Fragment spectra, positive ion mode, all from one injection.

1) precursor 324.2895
324.2888	68 = C20H38NO2+ (precursor)
306.2790	10 = C20H36NO+ loss of H2O
296.2949	41 = C19H38NO+ loss of CO
278.2843	93 = C19H36N+ loss of CH2O2
268.1709	3
254.2477	12 = C16H32NO+ loss of C4H6O
242.0311	2
240.2329	5 = C15H30NO+ loss of C5H8O
238.2168	29 = C15H28NO+ loss of C5H10O
236.2370	9 = C16H30N+ loss of C4H8O2
236.2010	5 = C15H26NO+ loss of C5H12O
227.2007	22 = C14H27O2+ loss of C6H11N
222.2210	3
210.2216	10 = C14H28N+
209.1902	100 = C14H25O+
184.1697	6 = C11H22NO+
168.1747	2
165.1517	3
128.9537	2
123.1169	2
116.1070	8 = C6H14NO+
Assignment: Composition C20H38NO2+; not identified further. Retention 6.3 min.

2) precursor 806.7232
788.5872	31
787.5844	16
575.5045	5 = C37H67O4+
563.5027	15 = C36H67O4+
561.4872	12 = C36H65O4+
549.4877	23 = C35H65O4+
547.4726	25 = C35H63O4+
535.4720	100 = C34H63O4+
533.4568	13 = C34H61O4+
521.4558	19 = C33H61O4+
509.4563	7 = C32H61O4+
507.4400	14 = C32H59O4+
313.2737	11 = C19H37O3+
311.2579	15 = C19H35O3+
299.2579	19 = C18H35O3+
285.2422	8 = C17H33O3+
237.2214	14 = C16H29O+
219.2108	16 = C16H27+
149.1325	9 = C11H17+
137.1324	7 = C10H17+
135.1168	21 = C10H15+
123.1168	13 = C9H15+
121.1011	27 = C9H13+
111.1167	5 = C8H15+
111.0804	11 = C7H11O+
109.1010	15 = C8H13+
97.1009	11 = C7H13+
95.0853	20 = C7H11+
Assignment: Level 3: TG 47:2 | C50H92O6 | [M+NH4]+. Retention 27.0 min.

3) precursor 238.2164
238.2167	100 = C15H28NO+ (precursor)
196.1694	3 = C12H22NO+ loss of C3H6
180.8946	1
180.1375	1 = C11H18NO+ loss of C4H10
179.1532	1
168.1380	1 = C10H18NO+ loss of C5H10
130.1225	1 = C7H16NO+
123.0806	3 = C8H11O+
109.0646	3 = C7H9O+
Assignment: Composition C15H28NO+; not identified further. Retention 4.2 min.

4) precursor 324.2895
324.2888	76 = C20H38NO2+ (precursor)
306.2790	10 = C20H36NO+ loss of H2O
296.2948	42 = C19H38NO+ loss of CO
278.2842	84 = C19H36N+ loss of CH2O2
268.1711	3
254.2478	13 = C16H32NO+ loss of C4H6O
240.2318	6 = C15H30NO+ loss of C5H8O
238.2168	31 = C15H28NO+ loss of C5H10O
236.2372	10 = C16H30N+ loss of C4H8O2
236.2015	5 = C15H26NO+ loss of C5H12O
227.2006	21 = C14H27O2+ loss of C6H11N
222.2218	4 = C15H28N+
212.9366	2
212.1070	2
210.2220	10 = C14H28N+
209.1902	100 = C14H25O+
184.1696	5 = C11H22NO+
182.1545	2
168.1739	2
154.1594	2
128.9539	4
123.1170	2
116.1071	6 = C6H14NO+
Assignment: Composition C20H38NO2+; not identified further. Retention 6.7 min.

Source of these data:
MS platform: LTQ Velos ETD
Method: LC-MS/MS lipidomics positive mode
Run type: blank
Title: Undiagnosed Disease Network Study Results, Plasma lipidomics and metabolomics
